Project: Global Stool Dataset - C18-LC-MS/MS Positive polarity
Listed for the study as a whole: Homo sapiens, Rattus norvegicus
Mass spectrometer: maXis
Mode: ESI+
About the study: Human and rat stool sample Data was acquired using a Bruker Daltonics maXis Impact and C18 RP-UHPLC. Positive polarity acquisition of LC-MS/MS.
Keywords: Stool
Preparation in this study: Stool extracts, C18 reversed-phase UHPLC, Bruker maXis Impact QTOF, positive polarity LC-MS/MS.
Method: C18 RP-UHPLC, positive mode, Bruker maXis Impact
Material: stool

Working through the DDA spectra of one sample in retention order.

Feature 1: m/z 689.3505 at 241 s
171.1130 3
181.0957 3
195.1122 4
199.1057 3
215.1386 42 C10H19N2O3+
216.1410 6
231.1122 4
249.1243 10
259.1052 5
277.1177 5
285.1205 7
312.1917 100 C15H26N3O4+
313.1938 27
314.1933 5
342.1436 3
360.1535 6 C18H22N3O5+
395.2227 4
413.2387 8
414.2368 4 C23H32N3O4+
431.1966 3
689.3535 3 precursor
ID: Likely formula C33H48N6O10 ([M+H]+, ion C33H49N6O10+). Confidence 0.95.
Structure candidates for C33H48N6O10 [M+H]+, most likely first: CC(C)C(NC(=O)C1CCCN1C(=O)C1CCCN1C(=O)C(NC(=O)C(Cc1ccccc1)NC(=O)C(N)CCC(=O)O)C(C)O)C(=O)O (in silico), p=0.21 | something else, p=0.79

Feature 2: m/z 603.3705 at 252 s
136.0730 11
143.1177 75 C7H15N2O+
159.0912 17 C10H11N2+
161.0914 16 C6H13N2O3+
171.0740 50 C5H9N5O2+•
171.1120 100 C8H15N2O2+
172.1170 13
173.1266 37
183.1148 11
189.0866 22
201.1228 34 C9H17N2O3+
241.1325 11 C15H17N2O+
245.1846 29 C12H25N2O3+
254.1485 36 C12H20N3O3+
255.1400 11 C6H19N6O5+
272.1561 23 C7H22N5O6+
284.1590 35 C13H22N3O4+
302.1695 12 C13H24N3O5+
315.1651 13
323.1691 37
332.2212 13 C20H30NO3+
341.1797 92
342.1834 19
355.1961 13
359.1934 13
426.2674 12
454.2632 37 C21H36N5O6+
472.2734 10 C21H38N5O7+
ID: Likely formula C27H50N6O9 ([M+H]+, ion C27H51N6O9+). Likely class: Carboxylic acids and derivatives. Confidence 0.96.

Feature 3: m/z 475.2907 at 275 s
120.0803 27 C8H10N+
183.1495 4 C10H19N2O+
219.1485 16 C13H19N2O+
220.1491 3
229.1541 100 C11H21N2O3+
230.1563 10
247.1426 4 C14H19N2O2+
376.2210 3
ID: Likely formula C25H38N4O5 ([M+H]+, ion C25H39N4O5+). Confidence 0.98.
Structure candidates for C25H38N4O5 [M+H]+, most likely first: CCC(C)C(NC(=O)C1CCCN1C(=O)C(Cc1ccccc1)NC(=O)C(N)C(C)C)C(=O)O (in silico), p=0.12 | CC(C)CC(NC(=O)C1CCCN1C(=O)C(Cc1ccccc1)NC(=O)C(N)C(C)C)C(=O)O (in silico), p=0.05 | something else, p=0.83

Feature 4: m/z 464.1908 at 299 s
112.0772 5
137.0591 16 C8H9O2+
143.0473 3
152.1061 6 C9H14NO+
171.0424 8 C11H7O2+
175.0736 6
203.0695 100 C12H11O3+
204.0730 13
288.1577 83 C17H22NO3+
289.1622 20
290.1678 3
ID: Likely formula C23H29NO9 ([M+H]+, ion C23H30NO9+). Likely class: Organooxygen compounds. Confidence 0.95.
Structure candidates for C23H29NO9 [M+H]+, most likely first: COc1cc(C=CC=CC(=O)N2CCCCC2)ccc1OC1OC(C(=O)O)C(O)C(O)C1O (in silico), p=0.21 | COc1ccc(C=CC=CC(=O)N2CCCCC2)cc1OC1OC(C(=O)O)C(O)C(O)C1O (in silico), p=0.03 | something else, p=0.76

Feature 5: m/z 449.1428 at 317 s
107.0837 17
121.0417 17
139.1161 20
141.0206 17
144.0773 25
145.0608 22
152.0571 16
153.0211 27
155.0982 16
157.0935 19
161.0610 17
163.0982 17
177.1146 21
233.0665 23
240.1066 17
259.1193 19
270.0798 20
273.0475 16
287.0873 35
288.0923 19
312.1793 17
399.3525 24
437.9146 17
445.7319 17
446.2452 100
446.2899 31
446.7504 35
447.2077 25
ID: Not annotated.

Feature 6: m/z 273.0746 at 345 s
97.9899 4
99.9893 5
110.0723 5
115.0564 4
115.1151 6
119.0481 14 C8H7O+
119.0792 4
123.0469 5
126.0076 4
130.0809 5
147.0433 52 C9H7O2+
148.0427 6
151.0340 5
151.0923 5
153.0179 100 C7H5O4+
154.0200 11
154.0675 5
161.0866 5
171.0468 5
182.1396 7
189.0508 10
193.9822 5
194.9968 5
213.1108 5
228.1067 6
255.0840 7
258.2034 7
273.0731 16 precursor
ID: Ion formula C15H13O5+; adduct and structure open. Confidence 1.00.

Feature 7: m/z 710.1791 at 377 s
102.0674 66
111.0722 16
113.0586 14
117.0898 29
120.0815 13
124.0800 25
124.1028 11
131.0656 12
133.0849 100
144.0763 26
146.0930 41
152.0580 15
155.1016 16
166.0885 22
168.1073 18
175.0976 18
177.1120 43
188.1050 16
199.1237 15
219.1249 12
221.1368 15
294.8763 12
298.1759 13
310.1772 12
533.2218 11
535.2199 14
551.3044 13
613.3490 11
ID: No confident match or formula.

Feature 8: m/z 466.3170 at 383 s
133.1012 7 C10H13+
145.1009 8 C11H13+
157.1006 9 C12H13+
158.0806 20 C7H12NO3+ from *C(C)CCC(=O)NCC(=O)O
159.1167 13 C12H15+
161.1317 8 C12H17+
171.1167 7 C13H15+
183.1161 7 C14H15+
185.1317 8 C14H17+
199.1472 20 C15H19+
209.1323 25 C16H17+
211.1473 14 C16H19+
213.1631 23 C16H21+
223.1470 8 C17H19+
225.1632 11 C17H21+
227.1431 30 C16H19O+
227.1787 16 C17H23+
229.1578 8 C16H21O+
241.1944 8 C18H25+
293.2254 7
295.2398 7
319.2420 38 C24H31+
320.2449 11
337.2528 72 C24H33O+
338.2553 20
412.2852 100 C26H38NO3+ (3 H2O lost)
413.2878 28
430.2937 7
ID: Level 2: glycocholic acid | C26H43NO6 | [M+H]+ | C(NC(=O)CCC(C)C1CCC2C3C(O)CC4CC(O)CCC4(C)C3CC(O)C12C)C(=O)O

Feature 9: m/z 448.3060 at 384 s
105.0697 30 C8H9+
147.1176 20
157.0989 31
158.0798 39 C7H12NO3+
159.1167 22 C12H15+
171.1146 25
175.1503 27
183.1153 19 C14H15+
185.1334 20
199.1486 43 C15H19+
209.1329 66 C16H17+
210.1353 28
211.1479 34 C16H19+
213.1616 50
225.1615 39
227.1437 47 C16H19O+
227.1790 19 C17H23+
229.1577 20 C16H21O+
237.1600 22
239.1780 27 C18H23+
241.1937 26 C18H25+
295.2041 26
319.2421 60 C24H31+
337.2523 100 C24H33O+
338.2567 21
412.2843 93 C26H38NO3+ (2 H2O lost)
413.2873 33
414.2962 21
ID: Ion formula C26H42NO5+; adduct and structure open. Confidence 1.00.

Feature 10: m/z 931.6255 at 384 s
319.2404 5 C24H31+
337.2520 20 C24H33O+
338.2556 6
412.2851 100 C26H38NO3+
413.2878 30
414.2905 6
430.2952 67 C26H40NO4+
431.2984 19
448.3058 29 C26H42NO5+
449.3072 8
466.3160 31 C26H44NO6+
467.3189 8
ID: Ion formula C52H87N2O12+; adduct and structure open. Likely class: Steroids and steroid derivatives. Confidence 1.00.
Structure candidates for C26H43NO6 [2M+H]+, most likely first: glycocholic acid, CC(CCC(=O)NCC(=O)O)C1CCC2C3C(O)CC4CC(O)CCC4(C)C3CC(O)C12C, p=0.30 | something else, p=0.70

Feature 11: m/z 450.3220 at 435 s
121.1013 7 C9H13+
133.1007 9 C10H13+
135.1162 12 C10H15+
147.1165 11 C11H15+
149.1319 13 C11H17+
158.0806 19 C7H12NO3+
159.1162 12 C12H15+
161.1320 19 C12H17+
163.1111 7 C11H15O+
175.1479 19 C13H19+
177.1270 13 C12H17O+
185.1320 7 C14H17+
189.1628 11 C14H21+
201.1636 39 C15H21+
211.1472 9 C16H19+
213.1632 9 C16H21+
215.1786 26 C16H23+
227.1787 7 C17H23+
229.1581 9 C16H21O+
238.1427 8 C13H20NO3+
252.1596 9 C14H22NO3+
254.2021 7
321.2573 34 C24H33+
322.2597 9
339.2677 53 C24H35O+
340.2709 14
414.3010 100 C26H40NO3+ (2 H2O lost)
415.3039 27
ID: Ion formula C26H44NO5+; adduct and structure open. Possibly formed in the source. Confidence 1.00.

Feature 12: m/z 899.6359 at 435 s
339.2680 7 C24H35O+
414.3014 100
415.3032 21
416.3060 4
432.3110 25 C26H42NO4+
433.3138 7
450.3211 4
ID: Ion formula C52H87N2O10+; adduct and structure open. Likely class: Steroids and steroid derivatives. Confidence 1.00.
Structure candidates for C26H43NO5 [2M+H]+, most likely first: Glycoursodeoxycholic acid, CC(CCC(=O)NCC(=O)O)C1CCC2C3C(O)CC4CC(O)CCC4(C)C3CCC12C, p=0.30 | glycodeoxycholic acid, CC(CCC(=O)NCC(=O)O)C1CCC2C3CCC4CC(O)CCC4(C)C3CC(O)C12C, p=0.06 | Glycohyodeoxycholic acid, CC(CCC(=O)NCC(=O)O)C1CCC2C3CC(O)C4CC(O)CCC4(C)C3CCC12C, p=0.05 | something else, p=0.59

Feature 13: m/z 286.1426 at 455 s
115.0532 32 C9H7+
116.0605 11
119.0861 7 C9H11+
130.1331 6
135.0437 51 C8H7O2+
135.1164 6 C10H15+
137.9756 6
143.0492 28 C10H7O+
143.0769 7
145.1027 7
149.9992 6
151.1019 6
159.0426 12 C10H7O2+
161.1240 7
171.0427 35 C11H7O2+
171.1119 6
172.0496 13
173.0593 17 C11H9O2+
199.9184 6
201.0547 100 C12H9O3+ (C5H11N lost)
202.0552 16
203.0644 7
210.8969 6
225.1266 6 C16H17O+ (CH3NO2 lost)
243.1320 6
280.2315 6
284.1147 6
286.1420 26 precursor
ID: Ion formula C17H20NO3+; adduct and structure open. Confidence 1.00.

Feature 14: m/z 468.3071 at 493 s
71.9245 5
95.0859 5 C7H11+
104.1076 23 C5H14NO+
121.1060 5
124.9992 9 C2H6O4P+
138.0504 5
139.0939 5
158.0780 5
171.0885 6
184.0736 100 C5H15NO4P+
185.0723 10
189.1240 5
205.1659 8
214.9022 5
224.1047 5 C8H19NO4P+
233.1571 5
243.0421 5
253.1985 5
267.1217 5
285.2430 8 C17H33O3+
297.0269 6
314.0750 6
355.0905 5
357.2813 10
439.2007 5
449.2670 6
451.2862 6
468.3100 28 precursor
ID: Lipid: LPC 14:0 (C22H46NO7P, [M+H]+).

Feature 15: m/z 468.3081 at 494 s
104.1062 13 C5H14NO+
141.0300 8 C3H10O4P+
141.9923 9
147.1233 9
177.9578 9
184.0714 100 C9H12O4+•
203.1522 10
230.9315 10
231.0463 10
259.1767 10
268.2273 9 C16H30NO2+
271.0278 9
285.2326 8
291.8933 10
298.0554 9
302.6785 8
304.2679 9
309.8653 10
321.2773 9 C21H37O2+
332.0512 9
332.8921 8
337.2073 9
365.1617 8
375.6628 10
389.0211 8
431.2362 11
449.2630 14
458.2783 9
ID: [M+H]+ of LPC 14:0, C22H46NO7P (rule-based lipid annotation).

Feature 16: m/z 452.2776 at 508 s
100.0889 8
104.1055 8
107.0879 8
111.0821 8
123.1216 16
124.9658 8
131.0851 8 C10H11+
133.1024 9
137.1244 8
142.1260 8
156.1696 9
159.0694 8
161.9906 9
165.1014 10
173.0139 13
182.0944 8 C6H17NO3P+
219.2099 11 C16H27+
264.1739 10
280.2617 15 C18H34NO+
282.2786 10 C18H36NO+
287.0240 8
311.2567 100 C19H35O3+
312.2590 26
313.1953 8
325.1409 9 C13H26O7P+
339.2843 8
372.2590 11
382.2026 8
ID: [M+H]+ of LPE 16:1, C21H42NO7P (rule-based lipid annotation).

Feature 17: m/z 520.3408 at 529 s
104.1073 28 C5H14NO+
104.1319 3
105.1105 4
124.9986 8 C2H6O4P+
184.0729 100 C5H15NO4P+
185.0756 9
258.1067 8
502.3315 5
503.3322 4
520.3405 15 precursor
ID: LPC 18:2, C26H50NO7P, [M+H]+; lysophosphatidylcholine by its class-specific fragments.

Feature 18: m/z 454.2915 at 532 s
95.0875 16
109.0998 7 C8H13+
124.0112 4
138.1322 5
149.1315 5 C11H17+
155.0141 5
162.9180 8
176.0009 5
176.0800 4
219.9789 5
237.2329 5
239.2357 5 C16H31O+
257.2475 8 C16H33O2+
258.2535 4
269.0648 4
282.2816 17
283.2787 5
288.1333 4
299.0596 5
311.2553 9 C19H35O3+
313.2727 100 C19H37O3+
314.2769 25
315.2813 6
317.1934 5
331.2341 4
378.2604 4
397.3734 4
411.1492 4
ID: Fragments are those of a lysophosphatidylethanolamine. Mass fits LPE 16:0, C21H44NO7P, as [M+H]+. Branching and the place of the chain on the backbone are not determined.

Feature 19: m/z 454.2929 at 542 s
95.0840 4
97.1027 4
98.9847 5 H4O4P+
109.1024 3
123.1143 4
239.2382 3
257.2486 5
282.2788 20 C18H36NO+
283.2879 9
313.2717 100 C19H37O3+
314.2761 23
315.2766 4
393.2314 6
ID: LPE 16:0, C21H44NO7P, [M+H]+; lysophosphatidylethanolamine by its class-specific fragments.

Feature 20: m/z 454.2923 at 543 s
155.0090 5 C3H8O5P+
216.0649 4
239.2350 3
282.2771 19 C18H36NO+
283.2809 4
313.2726 100 C19H37O3+
314.2757 24
315.2794 3
393.2438 5
ID: LPE 16:0, C21H44NO7P, [M+H]+; lysophosphatidylethanolamine by its class-specific fragments.
